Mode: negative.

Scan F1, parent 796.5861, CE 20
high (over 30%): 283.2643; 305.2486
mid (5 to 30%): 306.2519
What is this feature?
Ion C45H83NO8P-, likely [M-H]- of C45H84NO8P; structure open. Class: Glycerophospholipids.
Fragment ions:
  283.2643: C18H35O2-
  305.2486: C20H33O2-
Candidates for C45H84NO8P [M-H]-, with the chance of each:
  CCCCCCCCC=CCC=CCC=CCCCC(=O)OC(COC(=O)CCCCCCCCCCCCCCCCC)COP(=O)(O)OCCN(C)C 0.22
  CCCCCCCCC=CCC=CCC=CCCCC(=O)OCC(COP(=O)(O)OCCN(C)C)OC(=O)CCCCCCCCCCCCCCCCC 0.06
  not listed 0.72

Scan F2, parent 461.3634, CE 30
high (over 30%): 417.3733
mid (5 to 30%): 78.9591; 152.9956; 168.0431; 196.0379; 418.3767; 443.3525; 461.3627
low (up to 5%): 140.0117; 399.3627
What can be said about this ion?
Ion C29H49O4-, likely [M-H]- of C29H50O4; structure open.
Fragment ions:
  399.3627: C28H47O- (CH2O3 lost)
  417.3733: C28H49O2- (CO2 lost)
  443.3525: C29H47O3- (H2O lost)
  461.3627: C29H49O4- (precursor)

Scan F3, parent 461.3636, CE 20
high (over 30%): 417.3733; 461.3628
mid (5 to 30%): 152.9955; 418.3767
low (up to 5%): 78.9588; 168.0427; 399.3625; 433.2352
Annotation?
Ion C29H49O4-, likely [M-H]- of C29H50O4; structure open.
Fragment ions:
  417.3733: C28H49O2- (CO2 lost)
  461.3628: C29H49O4- (precursor)

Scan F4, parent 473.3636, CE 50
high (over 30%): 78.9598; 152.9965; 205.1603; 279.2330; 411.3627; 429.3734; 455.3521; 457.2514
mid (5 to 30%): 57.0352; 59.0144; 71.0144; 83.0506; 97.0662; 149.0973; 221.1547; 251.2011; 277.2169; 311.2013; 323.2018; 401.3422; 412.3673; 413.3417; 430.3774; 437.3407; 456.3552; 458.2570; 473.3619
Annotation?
The ion is C30H49O4-.
Fragment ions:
  57.0352: C3H5O-
  59.0144: C2H3O2-
  71.0144: C3H3O2-
  83.0506: C5H7O-
  97.0662: C6H9O-
  149.0973: C10H13O-
  205.1603: C14H21O-
  221.1547: C14H21O2-
  251.2011: C16H27O2-
  277.2169: C18H29O2-
  279.2330: C18H31O2-
  401.3422: C27H45O2- (C3H4O2 lost)
  411.3627: C29H47O- (CH2O3 lost)
  413.3417: C28H45O2- (C2H4O2 lost)
  429.3734: C29H49O2- (CO2 lost)
  437.3407: C30H45O2- (2 H2O lost)
  455.3521: C30H47O3- (H2O lost)
  473.3619: C30H49O4- (precursor)

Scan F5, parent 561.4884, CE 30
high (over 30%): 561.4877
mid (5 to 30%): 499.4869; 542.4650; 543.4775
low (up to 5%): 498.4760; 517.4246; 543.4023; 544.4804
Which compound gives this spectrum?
The ion is C36H65O4-.
Fragment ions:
  499.4869: C35H63O- (CH2O3 lost)
  517.4246: C33H57O4- (C3H8 lost)
  543.4775: C36H63O3- (H2O lost)
  561.4877: C36H65O4- (precursor)

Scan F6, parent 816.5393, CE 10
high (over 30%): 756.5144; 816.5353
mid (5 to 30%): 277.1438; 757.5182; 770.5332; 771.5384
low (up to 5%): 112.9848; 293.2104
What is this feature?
The ion is C43H79NO11P-. Class: Glycerophospholipids.
Fragment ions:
  277.1438: C16H21O4-
  756.5144: C41H75NO9P- (C2H4O2 lost)
  770.5332: C42H77NO9P- (CH2O2 lost)
  816.5353: C43H79NO11P- (precursor)

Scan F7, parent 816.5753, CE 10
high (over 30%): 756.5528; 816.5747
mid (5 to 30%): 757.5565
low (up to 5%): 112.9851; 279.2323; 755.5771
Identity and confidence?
Ion formula probably C44H83NO10P-.
Fragment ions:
  279.2323: C18H31O2-
  756.5528: C42H79NO8P- (C2H4O2 lost)
  816.5747: C44H83NO10P- (precursor)

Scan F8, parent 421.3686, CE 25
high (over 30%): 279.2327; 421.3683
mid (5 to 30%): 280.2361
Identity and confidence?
Ion C27H49O3-, likely [M-H]- of C27H50O3; structure open. Class: Fatty Acyls.
Fragment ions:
  279.2327: C18H31O2-
  421.3683: C27H49O3- (precursor)

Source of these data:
Species named by the depositors: Homo sapiens
Data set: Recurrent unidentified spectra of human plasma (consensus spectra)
